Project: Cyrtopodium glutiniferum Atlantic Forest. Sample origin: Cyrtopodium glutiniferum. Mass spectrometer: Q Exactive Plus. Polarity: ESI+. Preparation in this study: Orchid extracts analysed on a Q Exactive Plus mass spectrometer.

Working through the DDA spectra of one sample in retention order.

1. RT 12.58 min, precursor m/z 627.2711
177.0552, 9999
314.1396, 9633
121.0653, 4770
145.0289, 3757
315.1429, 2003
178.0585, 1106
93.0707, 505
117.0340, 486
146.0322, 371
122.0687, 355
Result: Ion formula C36H39N2O8+; adduct and structure open. Likely class: Phenols.
Peak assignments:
93.0707 C7H9+
117.0340 C8H5O+
121.0653 C8H9O+
145.0289 C9H5O2+
177.0552 C10H9O3+
314.1396 C18H20NO4+

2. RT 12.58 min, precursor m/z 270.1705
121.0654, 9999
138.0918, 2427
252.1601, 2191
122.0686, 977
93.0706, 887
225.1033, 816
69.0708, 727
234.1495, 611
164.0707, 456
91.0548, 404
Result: C14H24NO4+; most likely C14H23NO4 as [M+H]+. No structure assigned.
Peak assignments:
69.0708 C5H9+
91.0548 C7H7+
93.0706 C7H9+
121.0654 C8H9O+
138.0918 C8H12NO+
234.1495 C14H20NO2+ (loss of 2 H2O)
252.1601 C14H22NO3+ (loss of H2O)

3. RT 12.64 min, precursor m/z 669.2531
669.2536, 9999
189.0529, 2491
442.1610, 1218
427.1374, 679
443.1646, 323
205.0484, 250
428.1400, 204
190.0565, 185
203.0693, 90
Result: C33H42NaO13+; most likely C33H42O13 as [M+Na]+. No structure assigned.
Peak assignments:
189.0529 C9H10NaO3+
205.0484 C9H10NaO4+
427.1374 C21H24NaO8+
442.1610 C22H27NaO8+•
669.2536 precursor
Ranked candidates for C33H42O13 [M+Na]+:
COc1cc(CC2COC(c3cc(OC)c(OC(CO)C(O)c4cc(OC)c(O)c(OC)c4)c(OC)c3)C2CO)cc(OC)c1O (in silico), p=13%
other, p=87%

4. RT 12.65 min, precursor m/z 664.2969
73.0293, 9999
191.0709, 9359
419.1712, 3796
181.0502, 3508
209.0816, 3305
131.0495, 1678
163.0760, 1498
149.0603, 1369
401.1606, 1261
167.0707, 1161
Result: C33H46NO13+; most likely C33H42O13 as [M+NH4]+. No structure assigned.
Peak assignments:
73.0293 C3H5O2+
131.0495 C9H7O+
149.0603 C9H9O2+
163.0760 C10H11O2+
167.0707 C9H11O3+
181.0502 C9H9O4+
191.0709 C11H11O3+
209.0816 C11H13O4+
401.1606 C22H25O7+
419.1712 C22H27O8+

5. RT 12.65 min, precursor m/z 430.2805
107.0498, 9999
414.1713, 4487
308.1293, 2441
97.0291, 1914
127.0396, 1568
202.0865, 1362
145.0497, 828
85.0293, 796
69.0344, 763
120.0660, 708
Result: Ion formula C22H40NO7+; adduct and structure open.
Peak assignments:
69.0344 C4H5O+
85.0293 C4H5O2+
97.0291 C5H5O2+
107.0498 C7H7O+
120.0660 C4H10NO3+
127.0396 C6H7O3+
145.0497 C6H9O4+
202.0865 C12H12NO2+

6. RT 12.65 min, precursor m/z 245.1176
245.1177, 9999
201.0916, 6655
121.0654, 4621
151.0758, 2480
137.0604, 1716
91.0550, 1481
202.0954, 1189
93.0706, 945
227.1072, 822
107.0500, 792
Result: Ion formula C15H17O3+; adduct and structure open.
Peak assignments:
91.0550 C7H7+
93.0706 C7H9+
107.0500 C7H7O+
121.0654 C8H9O+
137.0604 C8H9O2+
151.0758 C9H11O2+ (loss of C6H6O)
201.0916 C13H13O2+ (loss of C2H4O)
227.1072 C15H15O2+ (loss of H2O)
245.1177 precursor

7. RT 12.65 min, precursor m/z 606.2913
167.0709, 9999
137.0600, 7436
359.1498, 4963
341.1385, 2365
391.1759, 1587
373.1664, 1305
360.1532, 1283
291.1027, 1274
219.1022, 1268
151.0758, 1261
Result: C31H44NO11+; most likely C31H40O11 as [M+NH4]+. No structure assigned.
Peak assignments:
137.0600 C8H9O2+
151.0758 C9H11O2+
167.0709 C9H11O3+
219.1022 C13H15O3+
291.1027 C19H15O3+
359.1498 C20H23O6+
373.1664 C21H25O6+

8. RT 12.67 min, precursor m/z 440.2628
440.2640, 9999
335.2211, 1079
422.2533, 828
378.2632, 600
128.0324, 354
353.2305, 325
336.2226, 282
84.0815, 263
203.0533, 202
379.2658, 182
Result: C21H39NNaO7+; most likely C21H39NO7 as [M+Na]+. No structure assigned.
Peak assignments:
84.0815 C5H10N+
128.0324 C3H7NNaO3+
203.0533 C6H12NaO6+
335.2211 C18H32NaO4+
378.2632 C20H37NNaO4+ (loss of CH2O3)
422.2533 C21H37NNaO6+ (loss of H2O)
440.2640 precursor

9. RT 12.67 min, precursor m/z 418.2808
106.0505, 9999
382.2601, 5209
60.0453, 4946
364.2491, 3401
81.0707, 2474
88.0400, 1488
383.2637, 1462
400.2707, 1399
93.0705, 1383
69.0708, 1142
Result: Ion formula C21H40NO7+; adduct and structure open. Likely class: Carboxylic acids and derivatives.
Peak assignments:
60.0453 C2H6NO+
69.0708 C5H9+
81.0707 C6H9+
88.0400 C3H6NO2+
93.0705 C7H9+
106.0505 C3H8NO3+
382.2601 C21H36NO5+ (loss of 2 H2O)
400.2707 C21H38NO6+ (loss of H2O)

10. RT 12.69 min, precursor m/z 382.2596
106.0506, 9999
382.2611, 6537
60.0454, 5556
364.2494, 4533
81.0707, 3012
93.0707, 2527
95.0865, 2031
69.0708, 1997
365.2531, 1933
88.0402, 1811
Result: Ion formula C21H36NO5+; adduct and structure open. Likely class: Carboxylic acids and derivatives. May be an in-source fragment.
Peak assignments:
60.0454 C2H6NO+
69.0708 C5H9+
81.0707 C6H9+
88.0402 C3H6NO2+
93.0707 C7H9+
95.0865 C7H11+
106.0506 C3H8NO3+
364.2494 C21H34NO4+ (loss of H2O)
382.2611 precursor

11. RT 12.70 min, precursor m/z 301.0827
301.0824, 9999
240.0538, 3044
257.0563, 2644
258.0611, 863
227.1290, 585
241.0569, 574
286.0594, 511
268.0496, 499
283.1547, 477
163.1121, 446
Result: C15H13N2O5+; most likely C15H12N2O5 as [M+H]+. No structure assigned.
Peak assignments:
240.0538 C13H8N2O3+•
257.0563 C13H9N2O4+ (loss of C2H4O)
268.0496 C14H8N2O4+•
286.0594 C14H10N2O5+•
301.0824 precursor
Ranked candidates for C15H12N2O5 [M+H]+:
COc1cc2nc3ccc(C(=O)O)cn3c(=O)c2cc1OC, p=10%
other, p=90%

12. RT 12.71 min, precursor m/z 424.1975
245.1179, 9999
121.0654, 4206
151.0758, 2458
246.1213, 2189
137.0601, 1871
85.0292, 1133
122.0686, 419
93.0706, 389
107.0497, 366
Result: C21H30NO8+; most likely C21H26O8 as [M+NH4]+. No structure assigned.
Peak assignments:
85.0292 C4H5O2+
121.0654 C8H9O+
137.0601 C8H9O2+
151.0758 C9H11O2+
245.1179 C15H17O3+

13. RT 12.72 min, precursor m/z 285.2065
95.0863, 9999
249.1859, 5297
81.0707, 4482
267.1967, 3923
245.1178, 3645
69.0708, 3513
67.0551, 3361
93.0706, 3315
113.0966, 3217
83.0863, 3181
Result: Ion formula C16H29O4+; adduct and structure open.
Peak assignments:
67.0551 C5H7+
69.0708 C5H9+
81.0707 C6H9+
83.0863 C6H11+
93.0706 C7H9+
95.0863 C7H11+
113.0966 C7H13O+
249.1859 C16H25O2+ (loss of 2 H2O)
267.1967 C16H27O3+ (loss of H2O)

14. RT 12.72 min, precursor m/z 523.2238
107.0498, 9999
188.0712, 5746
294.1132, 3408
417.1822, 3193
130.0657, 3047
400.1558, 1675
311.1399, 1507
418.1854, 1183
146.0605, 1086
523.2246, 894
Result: C32H31N2O5+; most likely C32H30N2O5 as [M+H]+. No structure assigned. Likely class: Indoles and derivatives.
Peak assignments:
107.0498 C7H7O+
130.0657 C9H8N+
146.0605 C9H8NO+
188.0712 C11H10NO2+
294.1132 C18H16NO3+
311.1399 C18H19N2O3+
400.1558 C25H22NO4+
417.1822 C25H25N2O4+
523.2246 precursor

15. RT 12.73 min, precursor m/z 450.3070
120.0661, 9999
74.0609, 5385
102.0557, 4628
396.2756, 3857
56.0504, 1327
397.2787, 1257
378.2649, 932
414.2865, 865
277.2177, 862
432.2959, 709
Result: C22H44NO8+; most likely C22H43NO8 as [M+H]+. No structure assigned.
Peak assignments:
56.0504 C3H6N+
74.0609 C3H8NO+
102.0557 C4H8NO2+
120.0661 C4H10NO3+
378.2649 C22H36NO4+ (loss of H8O4)
396.2756 C22H38NO5+ (loss of 3 H2O)
414.2865 C22H40NO6+ (loss of 2 H2O)
Ranked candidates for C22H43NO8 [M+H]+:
CCCCCC(O)C(O)CC(O)C(O)CCCCCCCC(=O)NC(C(=O)O)C(C)O (in silico), p=12%
other, p=88%

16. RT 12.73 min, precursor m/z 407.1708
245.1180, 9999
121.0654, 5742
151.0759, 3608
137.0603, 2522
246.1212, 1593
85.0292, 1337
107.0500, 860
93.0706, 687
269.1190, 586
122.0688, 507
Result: C21H27O8+; most likely C21H26O8 as [M+H]+. No structure assigned. Likely class: Stilbenes.
Peak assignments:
85.0292 C4H5O2+
93.0706 C7H9+
107.0500 C7H7O+
121.0654 C8H9O+
137.0603 C8H9O2+
151.0759 C9H11O2+
245.1180 C15H17O3+
269.1190 C17H17O3+

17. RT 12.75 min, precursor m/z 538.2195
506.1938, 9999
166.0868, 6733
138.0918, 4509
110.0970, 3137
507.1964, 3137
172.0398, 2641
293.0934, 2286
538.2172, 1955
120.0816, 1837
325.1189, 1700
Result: C28H32N3O8+; most likely C28H31N3O8 as [M+H]+. No structure assigned.
Peak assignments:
110.0970 C7H12N+
120.0816 C8H10N+
138.0918 C8H12NO+
166.0868 C9H12NO2+
172.0398 C10H6NO2+
293.0934 C17H13N2O3+
506.1938 C27H28N3O7+ (loss of CH4O)
538.2172 precursor

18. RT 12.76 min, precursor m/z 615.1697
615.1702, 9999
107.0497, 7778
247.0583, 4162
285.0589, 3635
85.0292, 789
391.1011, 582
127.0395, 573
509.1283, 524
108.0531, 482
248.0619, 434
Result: C28H32NaO14+; most likely C28H32O14 as [M+Na]+. No structure assigned.
Peak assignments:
85.0292 C4H5O2+
107.0497 C7H7O+
127.0395 C6H7O3+
247.0583 C11H12NaO5+
285.0589 C10H14NaO8+
391.1011 C17H20NaO9+
509.1283 C21H26NaO13+
615.1702 precursor

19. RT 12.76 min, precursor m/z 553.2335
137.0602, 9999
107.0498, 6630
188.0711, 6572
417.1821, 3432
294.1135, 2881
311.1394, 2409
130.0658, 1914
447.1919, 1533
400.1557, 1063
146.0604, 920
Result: C33H33N2O6+; most likely C33H32N2O6 as [M+H]+. No structure assigned.
Peak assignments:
107.0498 C7H7O+
130.0658 C9H8N+
137.0602 C8H9O2+
146.0604 C9H8NO+
188.0711 C11H10NO2+
294.1135 C18H16NO3+
400.1557 C25H22NO4+
417.1821 C25H25N2O4+

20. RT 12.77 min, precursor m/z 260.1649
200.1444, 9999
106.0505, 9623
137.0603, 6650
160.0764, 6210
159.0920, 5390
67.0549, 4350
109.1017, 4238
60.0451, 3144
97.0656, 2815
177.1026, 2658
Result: Ion formula C16H22NO2+; adduct and structure open.
Peak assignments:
60.0451 C2H6NO+
67.0549 C5H7+
97.0656 C6H9O+
109.1017 C8H13+
137.0603 C8H9O2+
160.0764 C10H10NO+
200.1444 C14H18N+ (loss of C2H4O2)

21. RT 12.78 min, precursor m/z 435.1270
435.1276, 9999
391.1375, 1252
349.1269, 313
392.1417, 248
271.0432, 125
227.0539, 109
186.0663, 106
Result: C19H24NaO10+; most likely C19H24O10 as [M+Na]+. No structure assigned.
Peak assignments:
227.0539 C8H12NaO6+
271.0432 C9H12NaO8+
349.1269 C16H22NaO7+ (loss of C3H2O3)
391.1375 C18H24NaO8+ (loss of CO2)
435.1276 precursor
Ranked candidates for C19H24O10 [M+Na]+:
C=CCc1ccc(OC2OC(COC(=O)CC(=O)O)C(O)C(O)C2O)c(OC)c1, p=45%
other, p=55%

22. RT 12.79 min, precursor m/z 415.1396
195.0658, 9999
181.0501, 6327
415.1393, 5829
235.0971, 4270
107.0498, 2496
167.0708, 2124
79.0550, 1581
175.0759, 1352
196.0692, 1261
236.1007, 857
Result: Ion formula C22H23O8+; adduct and structure open.
Peak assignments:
79.0550 C6H7+
107.0498 C7H7O+
167.0708 C9H11O3+
175.0759 C11H11O2+
181.0501 C9H9O4+
195.0658 C10H11O4+
235.0971 C13H15O4+
415.1393 precursor

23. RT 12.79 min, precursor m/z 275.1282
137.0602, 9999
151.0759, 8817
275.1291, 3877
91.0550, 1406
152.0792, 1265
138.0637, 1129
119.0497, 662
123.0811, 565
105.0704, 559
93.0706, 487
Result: [M+H]+ of C16H18O4; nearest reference COc1cc(O)cc(CCc2ccc(O)c(OC)c2)c1, or a close isomer.
Peak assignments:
91.0550 C7H7+
93.0706 C7H9+
119.0497 C8H7O+
123.0811 C8H11O+
137.0602 C8H9O2+
151.0759 C9H11O2+
275.1291 precursor

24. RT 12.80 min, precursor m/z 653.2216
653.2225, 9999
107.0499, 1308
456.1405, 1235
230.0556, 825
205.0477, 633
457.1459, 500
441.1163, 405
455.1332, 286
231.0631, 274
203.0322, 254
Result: C32H38NaO13+; most likely C32H38O13 as [M+Na]+. No structure assigned.
Peak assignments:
107.0499 C7H7O+
203.0322 C9H8NaO4+
205.0477 C9H10NaO4+
230.0556 C11H11NaO4+•
231.0631 C11H12NaO4+
455.1332 C22H24NaO9+
456.1405 C22H25NaO9+•
653.2225 precursor
Ranked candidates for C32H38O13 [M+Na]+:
COc1cc(C(O)C(CO)Oc2c(OC)cc(C3OCC(C(=O)c4cc(OC)c(O)c(OC)c4)C3CO)cc2OC)ccc1O, p=18%
other, p=82%

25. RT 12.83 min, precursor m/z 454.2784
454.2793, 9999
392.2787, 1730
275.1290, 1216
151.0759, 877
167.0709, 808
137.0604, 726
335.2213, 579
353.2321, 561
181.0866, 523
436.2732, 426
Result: C22H41NNaO7+; most likely C22H41NO7 as [M+Na]+. No structure assigned.
Peak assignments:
137.0604 C8H9O2+
151.0759 C9H11O2+
167.0709 C9H11O3+
181.0866 C10H13O3+
335.2213 C18H32NaO4+
353.2321 C18H34NaO5+
392.2787 C21H39NNaO4+ (loss of CH2O3)
454.2793 precursor

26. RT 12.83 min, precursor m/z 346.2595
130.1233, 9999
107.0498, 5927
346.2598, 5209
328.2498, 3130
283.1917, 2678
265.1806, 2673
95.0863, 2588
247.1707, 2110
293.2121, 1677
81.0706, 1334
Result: Ion formula C18H36NO5+; adduct and structure open.
Peak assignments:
81.0706 C6H9+
95.0863 C7H11+
107.0498 C7H7O+
247.1707 C16H23O2+ (loss of C2H13NO3)
265.1806 C16H25O3+ (loss of C2H11NO2)
283.1917 C16H27O4+ (loss of C2H9NO)
293.2121 C18H29O3+ (loss of 2 H2O + NH3)
328.2498 C18H34NO4+ (loss of H2O)
346.2598 precursor

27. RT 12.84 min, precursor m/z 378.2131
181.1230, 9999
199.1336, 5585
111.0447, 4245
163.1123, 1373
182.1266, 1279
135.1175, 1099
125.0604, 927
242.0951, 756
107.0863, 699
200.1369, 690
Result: C17H32NO8+; most likely C17H28O8 as [M+NH4]+. No structure assigned.
Peak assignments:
107.0863 C8H11+
111.0447 C6H7O2+
125.0604 C7H9O2+
135.1175 C10H15+
163.1123 C11H15O+
181.1230 C11H17O2+
199.1336 C11H19O3+

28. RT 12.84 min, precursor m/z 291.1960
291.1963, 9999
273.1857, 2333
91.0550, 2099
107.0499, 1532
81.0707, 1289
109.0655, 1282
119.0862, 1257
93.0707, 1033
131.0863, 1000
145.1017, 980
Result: Ion formula C18H27O3+; adduct and structure open.
Peak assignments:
81.0707 C6H9+
91.0550 C7H7+
93.0707 C7H9+
107.0499 C7H7O+
109.0655 C7H9O+
119.0862 C9H11+
131.0863 C10H11+
145.1017 C11H13+
273.1857 C18H25O2+ (loss of H2O)
291.1963 precursor

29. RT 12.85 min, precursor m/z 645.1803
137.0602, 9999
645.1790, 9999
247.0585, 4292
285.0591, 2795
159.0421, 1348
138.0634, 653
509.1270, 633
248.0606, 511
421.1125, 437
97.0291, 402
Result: C29H34NaO15+; most likely C29H34O15 as [M+Na]+. No structure assigned.
Peak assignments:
97.0291 C5H5O2+
137.0602 C8H9O2+
159.0421 C8H8NaO2+
247.0585 C11H12NaO5+
285.0591 C10H14NaO8+
421.1125 C18H22NaO10+
645.1790 precursor

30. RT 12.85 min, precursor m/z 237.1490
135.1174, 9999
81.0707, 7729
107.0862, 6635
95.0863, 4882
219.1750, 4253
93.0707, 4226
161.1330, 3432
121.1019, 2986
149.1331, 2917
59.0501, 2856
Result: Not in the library, but it fragments like FA 12:3 offset by +42.0106 = +C2H2O. Formula C14H20O3, [M+H]+. The link is tentative.
Peak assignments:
81.0707 C6H9+
93.0707 C7H9+
95.0863 C7H11+
107.0862 C8H11+
121.1019 C9H13+
135.1174 C10H15+
149.1331 C11H17+ (loss of C3H4O3)
